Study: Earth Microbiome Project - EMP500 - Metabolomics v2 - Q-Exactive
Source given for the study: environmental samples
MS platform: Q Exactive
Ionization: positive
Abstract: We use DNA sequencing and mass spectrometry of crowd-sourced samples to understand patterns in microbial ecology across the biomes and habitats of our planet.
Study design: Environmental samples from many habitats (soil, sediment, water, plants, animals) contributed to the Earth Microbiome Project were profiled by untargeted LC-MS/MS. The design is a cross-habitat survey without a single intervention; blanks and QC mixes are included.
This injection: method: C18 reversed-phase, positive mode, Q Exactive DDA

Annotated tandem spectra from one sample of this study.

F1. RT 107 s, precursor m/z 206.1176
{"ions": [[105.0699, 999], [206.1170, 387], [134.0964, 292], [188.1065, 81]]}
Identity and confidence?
Ion formula C12H16NO2+; adduct and structure open. Likely class: Benzene and substituted derivatives.
Peak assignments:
105.0699 = C8H9+
134.0964 = C9H12N+ (loss of C3H4O2)
188.1065 = C12H14NO+ (loss of H2O)
206.1170 = C12H16NO2+ precursor
Chance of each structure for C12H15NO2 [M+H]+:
3-hydroxy-1-(2-phenylethyl)pyrrolidin-2-one, O=C1C(O)CCN1CCc1ccccc1 (0.26)
4-hydroxy-1-(2-phenylethyl)pyrrolidin-2-one, O=C1CC(O)CN1CCc1ccccc1 (0.03)
none of these (0.71)

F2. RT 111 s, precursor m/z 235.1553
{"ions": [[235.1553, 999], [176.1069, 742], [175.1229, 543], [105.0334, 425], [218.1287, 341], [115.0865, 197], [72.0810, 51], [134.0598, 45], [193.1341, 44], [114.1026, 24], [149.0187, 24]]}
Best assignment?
Ion formula C12H19N4O+; adduct and structure open. Likely class: Benzene and substituted derivatives.
Peak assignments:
72.0810 = C4H10N+
105.0334 = C7H5O+
115.0865 = C5H11N2O+
134.0598 = C8H8NO+
175.1229 = C11H15N2+ (loss of CH4N2O)
176.1069 = C11H14NO+ (loss of CH5N3)
193.1341 = C11H17N2O+ (loss of CH2N2)
218.1287 = C12H16N3O+ (loss of NH3)
235.1553 = C12H19N4O+ precursor

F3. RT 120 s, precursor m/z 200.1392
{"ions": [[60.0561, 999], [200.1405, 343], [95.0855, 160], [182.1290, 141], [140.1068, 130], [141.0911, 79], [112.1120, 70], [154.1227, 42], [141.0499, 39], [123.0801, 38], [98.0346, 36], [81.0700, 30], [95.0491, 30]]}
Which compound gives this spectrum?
Ion formula C9H18N3O2+; adduct and structure open.
Peak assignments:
95.0855 = C7H11+
112.1120 = C7H14N+ (loss of C2H4N2O2)
140.1068 = C8H14NO+ (loss of CH4N2O)
141.0911 = C8H13O2+ (loss of CH5N3)
182.1290 = C9H16N3O+ (loss of H2O)
200.1405 = C9H18N3O2+ precursor

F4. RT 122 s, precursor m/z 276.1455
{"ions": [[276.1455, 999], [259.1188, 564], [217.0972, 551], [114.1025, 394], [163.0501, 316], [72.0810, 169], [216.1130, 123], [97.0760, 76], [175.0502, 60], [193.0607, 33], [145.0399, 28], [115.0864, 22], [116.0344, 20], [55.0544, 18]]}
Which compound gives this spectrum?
Ion formula C13H18N5O2+; adduct and structure open.
Peak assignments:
72.0810 = C4H10N+
97.0760 = C5H9N2+
114.1025 = C5H12N3+
145.0399 = C8H5N2O+
163.0501 = C8H7N2O2+
175.0502 = C9H7N2O2+
216.1130 = C12H14N3O+ (loss of CH4N2O)
217.0972 = C12H13N2O2+ (loss of CH5N3)
259.1188 = C13H15N4O2+ (loss of NH3)
276.1455 = C13H18N5O2+ precursor

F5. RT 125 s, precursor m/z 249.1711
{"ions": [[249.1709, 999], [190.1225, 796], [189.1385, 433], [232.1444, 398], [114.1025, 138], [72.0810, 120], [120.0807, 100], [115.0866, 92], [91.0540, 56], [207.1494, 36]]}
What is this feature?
C13H21N4O+; most likely C13H20N4O as [M+H]+. No structure assigned. Likely class: Benzene and substituted derivatives.
Peak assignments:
72.0810 = C4H10N+
91.0540 = C7H7+
114.1025 = C5H12N3+
115.0866 = C5H11N2O+
120.0807 = C8H10N+
189.1385 = C12H17N2+ (loss of CH4N2O)
190.1225 = C12H16NO+ (loss of CH5N3)
207.1494 = C12H19N2O+ (loss of CH2N2)
232.1444 = C13H18N3O+ (loss of NH3)
249.1709 = C13H21N4O+ precursor
Chance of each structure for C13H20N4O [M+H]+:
N-[4-(diaminomethylideneamino)butyl]-2-phenylacetamide, NC(N)=NCCCCNC(=O)Cc1ccccc1 (0.41)
Cc1ccc(C(=O)NCCCCNC(=N)N)cc1 (0.04)
none of these (0.55)

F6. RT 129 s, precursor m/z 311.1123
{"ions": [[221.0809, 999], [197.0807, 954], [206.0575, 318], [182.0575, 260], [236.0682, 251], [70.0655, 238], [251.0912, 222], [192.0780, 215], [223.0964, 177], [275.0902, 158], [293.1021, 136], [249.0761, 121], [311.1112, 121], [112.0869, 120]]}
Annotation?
C15H19O7+ fits the precursor and fragments; [M+H]+ of C15H18O7. Structure not assigned.
Peak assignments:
182.0575 = C9H10O4+•
192.0780 = C11H12O3+•
197.0807 = C10H13O4+
206.0575 = C11H10O4+•
221.0809 = C12H13O4+ (loss of C3H6O3)
223.0964 = C12H15O4+ (loss of C3H4O3)
236.0682 = C12H12O5+•
249.0761 = C13H13O5+ (loss of C2H6O2)
251.0912 = C13H15O5+ (loss of C2H4O2)
275.0902 = C15H15O5+ (loss of 2 H2O)
293.1021 = C15H17O6+ (loss of H2O)
311.1112 = C15H19O7+ precursor

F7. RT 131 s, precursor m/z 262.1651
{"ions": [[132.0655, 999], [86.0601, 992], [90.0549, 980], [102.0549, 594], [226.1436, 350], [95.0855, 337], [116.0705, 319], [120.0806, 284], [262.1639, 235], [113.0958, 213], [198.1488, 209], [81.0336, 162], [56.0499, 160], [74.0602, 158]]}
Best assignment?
C12H24NO5+; most likely C12H23NO5 as [M+H]+. No structure assigned.
Peak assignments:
56.0499 = C3H6N+
74.0602 = C3H8NO+
81.0336 = C5H5O+
86.0601 = C4H8NO+
90.0549 = C3H8NO2+
95.0855 = C7H11+
102.0549 = C4H8NO2+
113.0958 = C7H13O+
116.0705 = C5H10NO2+
120.0806 = C8H10N+
132.0655 = C5H10NO3+
198.1488 = C11H20NO2+ (loss of CH2O2 + H2O)
226.1436 = C12H20NO3+ (loss of 2 H2O)
262.1639 = C12H24NO5+ precursor

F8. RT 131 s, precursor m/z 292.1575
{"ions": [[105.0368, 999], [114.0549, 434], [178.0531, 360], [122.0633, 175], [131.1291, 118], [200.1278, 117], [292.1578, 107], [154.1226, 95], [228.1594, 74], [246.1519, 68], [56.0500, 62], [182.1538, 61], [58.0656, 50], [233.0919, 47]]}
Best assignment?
Formula C13H25NO4S ([M+H]+), rings plus double bonds: 2. No structure assigned.
Peak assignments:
56.0500 = C3H6N+
58.0656 = C3H8N+
105.0368 = C4H9OS+
114.0549 = C5H8NO2+
122.0633 = C4H12NOS+
154.1226 = C9H16NO+
178.0531 = C6H12NO3S+
182.1538 = C11H20NO+
200.1278 = C10H18NO3+ (loss of C3H8OS)
228.1594 = C12H22NO3+ (loss of CH4OS)
246.1519 = C12H24NO2S+ (loss of CH2O2)
292.1578 = C13H26NO4S+ precursor

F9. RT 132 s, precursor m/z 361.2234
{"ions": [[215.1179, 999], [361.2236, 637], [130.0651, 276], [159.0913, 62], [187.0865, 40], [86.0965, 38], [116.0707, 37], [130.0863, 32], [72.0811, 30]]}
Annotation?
Formula C19H28N4O3 ([M+H]+), rings plus double bonds: 8. No structure assigned.
Peak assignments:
130.0651 = C9H8N+
159.0913 = C10H11N2+
187.0865 = C11H11N2O+
215.1179 = C13H15N2O+
361.2236 = C19H29N4O3+ precursor

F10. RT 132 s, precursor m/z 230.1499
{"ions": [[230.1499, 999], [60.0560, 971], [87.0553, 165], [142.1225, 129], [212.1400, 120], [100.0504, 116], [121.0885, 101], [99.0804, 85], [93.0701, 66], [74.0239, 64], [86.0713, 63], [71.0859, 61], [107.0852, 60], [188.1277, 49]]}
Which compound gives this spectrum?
C10H20N3O3+; most likely C10H19N3O3 as [M+H]+. No structure assigned. Likely class: Carboxylic acids and derivatives.
Peak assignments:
71.0859 = C5H11+
74.0239 = C2H4NO2+
86.0713 = C3H8N3+
87.0553 = C3H7N2O+
93.0701 = C7H9+
99.0804 = C6H11O+
100.0504 = C3H6N3O+
107.0852 = C8H11+
121.0885 = C8H11N+•
142.1225 = C8H16NO+ (loss of C2H4N2O2)
188.1277 = C9H18NO3+ (loss of CH2N2)
212.1400 = C10H18N3O2+ (loss of H2O)
230.1499 = C10H20N3O3+ precursor
Chance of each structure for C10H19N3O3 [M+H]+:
CCCCCC(=O)CC(N=C(N)N)C(=O)O (in silico) (0.16)
none of these (0.84)

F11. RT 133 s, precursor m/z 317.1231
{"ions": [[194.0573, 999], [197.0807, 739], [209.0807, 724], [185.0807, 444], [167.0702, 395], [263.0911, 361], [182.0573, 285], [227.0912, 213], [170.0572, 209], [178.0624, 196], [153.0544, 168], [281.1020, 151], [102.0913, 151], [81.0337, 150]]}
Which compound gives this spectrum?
C14H21O8+; most likely C14H20O8 as [M+H]+. No structure assigned.
Peak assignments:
81.0337 = C5H5O+
153.0544 = C8H9O3+
167.0702 = C9H11O3+
170.0572 = C8H10O4+•
178.0624 = C10H10O3+•
182.0573 = C9H10O4+•
185.0807 = C9H13O4+
194.0573 = C10H10O4+•
197.0807 = C10H13O4+
209.0807 = C11H13O4+
227.0912 = C11H15O5+ (loss of C3H6O3)
263.0911 = C14H15O5+ (loss of 3 H2O)
281.1020 = C14H17O6+ (loss of 2 H2O)

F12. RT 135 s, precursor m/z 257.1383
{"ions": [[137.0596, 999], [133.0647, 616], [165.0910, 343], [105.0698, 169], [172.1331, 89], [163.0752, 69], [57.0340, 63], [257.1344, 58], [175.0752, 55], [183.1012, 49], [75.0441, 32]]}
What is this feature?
C13H21O5+; most likely C13H20O5 as [M+H]+. No structure assigned.
Peak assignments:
57.0340 = C3H5O+
105.0698 = C8H9+
133.0647 = C9H9O+
137.0596 = C8H9O2+
163.0752 = C10H11O2+ (loss of C3H10O3)
165.0910 = C10H13O2+ (loss of C3H8O3)
175.0752 = C11H11O2+ (loss of C2H10O3)
183.1012 = C10H15O3+ (loss of C3H6O2)
Chance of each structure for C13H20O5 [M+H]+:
2-[4-(3-Hydroxypropyl)-2-methoxyphenoxy]-1,3-propanediol, COc1cc(CCCO)ccc1OC(CO)CO (0.49)
none of these (0.51)

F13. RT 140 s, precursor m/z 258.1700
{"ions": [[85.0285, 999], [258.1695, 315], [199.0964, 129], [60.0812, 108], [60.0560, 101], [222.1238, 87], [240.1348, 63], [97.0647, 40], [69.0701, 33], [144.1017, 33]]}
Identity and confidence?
Level 3: CAR 6:1 | C13H23NO4 | [M+H]+. The chain is known only by its carbons and double bonds.
Peak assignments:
60.0812 = C3H10N+
85.0285 = C4H5O2+
97.0647 = C6H9O+
199.0964 = C10H15O4+ (loss of C3H9N)
258.1695 = C13H24NO4+ precursor

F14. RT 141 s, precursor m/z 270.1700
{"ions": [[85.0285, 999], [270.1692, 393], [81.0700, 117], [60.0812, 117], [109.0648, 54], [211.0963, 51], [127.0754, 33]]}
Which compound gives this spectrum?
acylcarnitine; CAR 7:2; C14H23NO4; [M+H]+. The chain is known only by its carbons and double bonds.
Peak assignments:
60.0812 = C3H10N+
81.0700 = C6H9+
85.0285 = C4H5O2+
109.0648 = C7H9O+
211.0963 = C11H15O4+ (loss of C3H9N)
270.1692 = C14H24NO4+ precursor

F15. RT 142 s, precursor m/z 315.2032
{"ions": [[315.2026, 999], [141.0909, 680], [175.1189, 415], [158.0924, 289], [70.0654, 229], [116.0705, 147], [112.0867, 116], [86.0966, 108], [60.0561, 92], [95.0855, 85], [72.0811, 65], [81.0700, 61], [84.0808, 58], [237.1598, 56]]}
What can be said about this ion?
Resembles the [M+H]+ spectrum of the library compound (CCCC=CC(=O)NC(CCCNC(=N)N)C(=O)O, m/z 271.1765); the precursor differs by +C2H4O. 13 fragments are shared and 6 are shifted. Likely C14H26N4O4, observed as [M+H]+. The link is tentative.
Peak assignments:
70.0654 = C4H8N+
72.0811 = C4H10N+
84.0808 = C5H10N+
86.0966 = C5H12N+
112.0867 = C5H10N3+
116.0705 = C5H10NO2+
141.0909 = C8H13O2+
158.0924 = C6H12N3O2+
175.1189 = C6H15N4O2+
237.1598 = C13H21N2O2+ (loss of CH6N2O2)
315.2026 = C14H27N4O4+ precursor

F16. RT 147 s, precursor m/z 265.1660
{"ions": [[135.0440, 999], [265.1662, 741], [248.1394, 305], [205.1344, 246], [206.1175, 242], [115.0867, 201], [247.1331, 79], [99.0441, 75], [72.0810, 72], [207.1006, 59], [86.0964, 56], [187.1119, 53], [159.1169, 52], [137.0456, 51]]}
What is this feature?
C13H21N4O2+; most likely C13H20N4O2 as [M+H]+. No structure assigned. Likely class: Benzene and substituted derivatives.
Peak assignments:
72.0810 = C4H10N+
86.0964 = C5H12N+
99.0441 = C5H7O2+
115.0867 = C5H11N2O+
135.0440 = C8H7O2+
206.1175 = C12H16NO2+ (loss of CH5N3)
248.1394 = C13H18N3O2+ (loss of NH3)
265.1662 = C13H21N4O2+ precursor

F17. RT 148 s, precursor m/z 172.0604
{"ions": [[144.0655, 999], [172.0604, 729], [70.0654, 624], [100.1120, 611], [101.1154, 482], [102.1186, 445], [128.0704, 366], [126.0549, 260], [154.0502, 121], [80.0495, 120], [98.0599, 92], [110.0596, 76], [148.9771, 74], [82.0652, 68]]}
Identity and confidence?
Ion formula C7H10NO4+; adduct and structure open.
Peak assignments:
70.0654 = C4H8N+
80.0495 = C5H6N+ (loss of C2H4O4)
82.0652 = C5H8N+ (loss of C2H2O4)
98.0599 = C5H8NO+ (loss of C2H2O3)
110.0596 = C6H8NO+ (loss of CH2O3)
126.0549 = C6H8NO2+ (loss of CH2O2)
128.0704 = C6H10NO2+ (loss of CO2)
144.0655 = C6H10NO3+ (loss of CO)
154.0502 = C7H8NO3+ (loss of H2O)
172.0604 = C7H10NO4+ precursor

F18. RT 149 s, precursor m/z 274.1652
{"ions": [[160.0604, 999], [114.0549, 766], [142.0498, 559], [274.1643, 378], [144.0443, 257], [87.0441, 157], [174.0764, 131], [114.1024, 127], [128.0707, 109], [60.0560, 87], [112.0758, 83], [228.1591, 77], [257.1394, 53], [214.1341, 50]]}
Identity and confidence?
C13H24NO5+; most likely C13H23NO5 as [M+H]+. No structure assigned.
Peak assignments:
87.0441 = C4H7O2+
112.0758 = C6H10NO+
114.0549 = C5H8NO2+
128.0707 = C6H10NO2+
142.0498 = C6H8NO3+
144.0443 = C9H6NO+
160.0604 = C6H10NO4+
174.0764 = C7H12NO4+
228.1591 = C12H22NO3+ (loss of CH2O2)
274.1643 = C13H24NO5+ precursor
Chance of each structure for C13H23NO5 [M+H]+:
CCCCCC(=O)CC(NCCCC(=O)O)C(=O)O (in silico) (0.21)
none of these (0.79)

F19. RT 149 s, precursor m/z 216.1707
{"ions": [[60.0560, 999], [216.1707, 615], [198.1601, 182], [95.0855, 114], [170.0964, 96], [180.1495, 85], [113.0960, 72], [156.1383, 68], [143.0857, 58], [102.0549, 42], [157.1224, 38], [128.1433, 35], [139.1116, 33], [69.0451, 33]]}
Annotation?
Ion formula probably C10H22N3O2+.
Peak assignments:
95.0855 = C7H11+
102.0549 = C4H8NO2+
113.0960 = C7H13O+
156.1383 = C9H18NO+ (loss of CH4N2O)
180.1495 = C10H18N3+ (loss of 2 H2O)
198.1601 = C10H20N3O+ (loss of H2O)
216.1707 = C10H22N3O2+ precursor

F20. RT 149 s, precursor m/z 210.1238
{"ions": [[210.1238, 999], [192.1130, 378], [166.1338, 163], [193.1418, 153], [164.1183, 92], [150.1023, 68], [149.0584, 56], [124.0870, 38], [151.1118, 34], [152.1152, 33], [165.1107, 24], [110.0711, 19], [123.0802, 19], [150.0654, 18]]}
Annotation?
Ion formula C10H16N3O2+; adduct and structure open.
Peak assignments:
110.0711 = C5H8N3+
123.0802 = C8H11O+ (loss of C2H5N3O)
124.0870 = C6H10N3+ (loss of C4H6O2)
149.0584 = C7H7N3O+•
150.0654 = C7H8N3O+ (loss of C3H8O)
150.1023 = C8H12N3+ (loss of C2H4O2)
164.1183 = C9H14N3+ (loss of CH2O2)
166.1338 = C9H16N3+ (loss of CO2)
192.1130 = C10H14N3O+ (loss of H2O)
210.1238 = C10H16N3O2+ precursor

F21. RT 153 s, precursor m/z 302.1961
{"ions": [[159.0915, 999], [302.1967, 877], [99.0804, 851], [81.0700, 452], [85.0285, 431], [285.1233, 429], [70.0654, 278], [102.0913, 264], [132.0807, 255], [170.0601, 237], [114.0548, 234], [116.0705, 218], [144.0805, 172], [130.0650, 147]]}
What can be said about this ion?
Level 3: CAR 8:1;O | C15H27NO5 | [M+H]+. Only the carbons, unsaturation and extra oxygens of the chain are known.
Peak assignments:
70.0654 = C4H8N+
81.0700 = C6H9+
85.0285 = C4H5O2+
99.0804 = C6H11O+
102.0913 = C5H12NO+
114.0548 = C5H8NO2+
116.0705 = C5H10NO2+
130.0650 = C9H8N+
132.0807 = C9H10N+
144.0805 = C10H10N+
302.1967 = C15H28NO5+ precursor

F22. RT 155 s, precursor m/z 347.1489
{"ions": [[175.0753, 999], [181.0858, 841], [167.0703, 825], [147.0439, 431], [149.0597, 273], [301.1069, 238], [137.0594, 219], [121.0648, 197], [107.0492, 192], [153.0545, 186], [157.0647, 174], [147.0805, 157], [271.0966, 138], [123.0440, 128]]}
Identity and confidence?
Ion formula C19H23O6+; adduct and structure open.
Peak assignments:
107.0492 = C7H7O+
121.0648 = C8H9O+
123.0440 = C7H7O2+
137.0594 = C8H9O2+
147.0439 = C9H7O2+
147.0805 = C10H11O+
149.0597 = C9H9O2+
153.0545 = C8H9O3+
157.0647 = C11H9O+
167.0703 = C9H11O3+
175.0753 = C11H11O2+
181.0858 = C10H13O3+
271.0966 = C16H15O4+ (loss of C3H8O2)
301.1069 = C17H17O5+ (loss of C2H6O)

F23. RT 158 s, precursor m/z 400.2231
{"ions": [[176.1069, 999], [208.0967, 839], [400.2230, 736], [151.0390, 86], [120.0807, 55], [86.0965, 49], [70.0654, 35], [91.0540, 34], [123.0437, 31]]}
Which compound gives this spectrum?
C22H30N3O4+; most likely C22H29N3O4 as [M+H]+. No structure assigned.
Peak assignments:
86.0965 = C5H12N+
120.0807 = C8H10N+
151.0390 = C8H7O3+
176.1069 = C11H14NO+
208.0967 = C11H14NO3+
400.2230 = C22H30N3O4+ precursor

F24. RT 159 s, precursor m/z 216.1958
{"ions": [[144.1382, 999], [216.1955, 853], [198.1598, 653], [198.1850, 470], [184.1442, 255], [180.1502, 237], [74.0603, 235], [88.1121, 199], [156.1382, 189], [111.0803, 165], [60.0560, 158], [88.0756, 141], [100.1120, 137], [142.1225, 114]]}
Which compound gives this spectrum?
C12H26NO2+; most likely C12H25NO2 as [M+H]+. No structure assigned.
Peak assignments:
74.0603 = C3H8NO+
88.0756 = C4H10NO+
88.1121 = C5H14N+
100.1120 = C6H14N+
111.0803 = C7H11O+
142.1225 = C8H16NO+ (loss of C4H10O)
144.1382 = C8H18NO+ (loss of C4H8O)
156.1382 = C9H18NO+ (loss of C3H8O)
198.1850 = C12H24NO+ (loss of H2O)
216.1955 = C12H26NO2+ precursor

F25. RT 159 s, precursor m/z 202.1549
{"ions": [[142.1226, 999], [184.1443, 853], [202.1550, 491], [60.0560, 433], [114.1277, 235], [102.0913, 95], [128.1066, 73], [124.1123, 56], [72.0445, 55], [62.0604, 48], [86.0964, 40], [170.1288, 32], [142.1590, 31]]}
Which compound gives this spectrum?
C9H20N3O2+; most likely C9H19N3O2 as [M+H]+. No structure assigned.
Peak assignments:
72.0445 = C3H6NO+
102.0913 = C5H12NO+
114.1277 = C7H16N+ (loss of C2H4N2O2)
124.1123 = C8H14N+ (loss of CH6N2O2)
128.1066 = C7H14NO+ (loss of C2H6N2O)
142.1226 = C8H16NO+ (loss of CH4N2O)
184.1443 = C9H18N3O+ (loss of H2O)
202.1550 = C9H20N3O2+ precursor

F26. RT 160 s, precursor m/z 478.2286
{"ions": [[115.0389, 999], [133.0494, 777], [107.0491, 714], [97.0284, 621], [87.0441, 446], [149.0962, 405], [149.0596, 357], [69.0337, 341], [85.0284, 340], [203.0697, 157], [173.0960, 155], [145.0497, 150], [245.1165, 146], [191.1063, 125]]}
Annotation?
Ion formula C21H36NO11+; adduct and structure open. Likely class: Fatty Acyls.
Peak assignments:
69.0337 = C4H5O+
85.0284 = C4H5O2+
87.0441 = C4H7O2+
97.0284 = C5H5O2+
107.0491 = C7H7O+
115.0389 = C5H7O3+
133.0494 = C5H9O4+
145.0497 = C6H9O4+
149.0596 = C9H9O2+
149.0962 = C10H13O+
173.0960 = C12H13O+
191.1063 = C12H15O2+
203.0697 = C12H11O3+
245.1165 = C15H17O3+

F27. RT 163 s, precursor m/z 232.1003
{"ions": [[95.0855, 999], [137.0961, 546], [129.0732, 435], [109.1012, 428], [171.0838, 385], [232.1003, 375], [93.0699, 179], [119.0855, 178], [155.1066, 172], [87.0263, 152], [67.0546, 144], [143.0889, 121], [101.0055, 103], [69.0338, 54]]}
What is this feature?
Ion formula C10H18NO3S+; adduct and structure open.
Peak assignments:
67.0546 = C5H7+
69.0338 = C4H5O+
87.0263 = C4H7S+
93.0699 = C7H9+
95.0855 = C7H11+
101.0055 = C4H5OS+
109.1012 = C8H13+
119.0855 = C9H11+
129.0732 = C7H13S+
137.0961 = C9H13O+ (loss of CH5NO2S)
143.0889 = C8H15S+ (loss of C2H3NO3)
155.1066 = C9H15O2+ (loss of CH3NOS)
171.0838 = C9H15OS+ (loss of CH3NO2)
232.1003 = C10H18NO3S+ precursor

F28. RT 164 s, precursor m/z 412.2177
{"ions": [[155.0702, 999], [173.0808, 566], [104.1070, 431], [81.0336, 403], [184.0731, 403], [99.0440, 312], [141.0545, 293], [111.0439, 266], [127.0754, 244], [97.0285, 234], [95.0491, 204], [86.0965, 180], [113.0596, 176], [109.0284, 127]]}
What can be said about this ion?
Precursor ion composition C17H34NO10+; no structure assigned.
Peak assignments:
81.0336 = C5H5O+
95.0491 = C6H7O+
97.0285 = C5H5O2+
99.0440 = C5H7O2+
109.0284 = C6H5O2+
111.0439 = C6H7O2+
113.0596 = C6H9O2+
127.0754 = C7H11O2+
141.0545 = C7H9O3+
155.0702 = C8H11O3+
173.0808 = C8H13O4+
184.0731 = C9H12O4+•

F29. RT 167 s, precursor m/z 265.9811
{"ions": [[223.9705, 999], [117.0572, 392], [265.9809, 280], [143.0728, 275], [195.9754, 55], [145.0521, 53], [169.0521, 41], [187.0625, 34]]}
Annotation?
C11H9BrNO2+; most likely C11H8BrNO2 as [M+H]+. No structure assigned.
Peak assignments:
117.0572 = C8H7N+•
143.0728 = C10H9N+•
195.9754 = C8H7BrN+ (loss of C3H2O2)
223.9705 = C9H7BrNO+ (loss of C2H2O)
265.9809 = C11H9BrNO2+ precursor

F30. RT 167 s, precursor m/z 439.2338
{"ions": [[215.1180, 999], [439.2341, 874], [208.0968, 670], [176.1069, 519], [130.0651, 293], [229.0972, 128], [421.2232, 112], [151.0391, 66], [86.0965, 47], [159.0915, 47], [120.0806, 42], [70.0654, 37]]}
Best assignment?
C24H31N4O4+; most likely C24H30N4O4 as [M+H]+. No structure assigned.
Peak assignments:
86.0965 = C5H12N+
120.0806 = C8H10N+
130.0651 = C9H8N+
151.0391 = C8H7O3+
159.0915 = C10H11N2+
176.1069 = C11H14NO+
208.0968 = C11H14NO3+
215.1180 = C13H15N2O+
229.0972 = C13H13N2O2+
421.2232 = C24H29N4O3+ (loss of H2O)
439.2341 = C24H31N4O4+ precursor
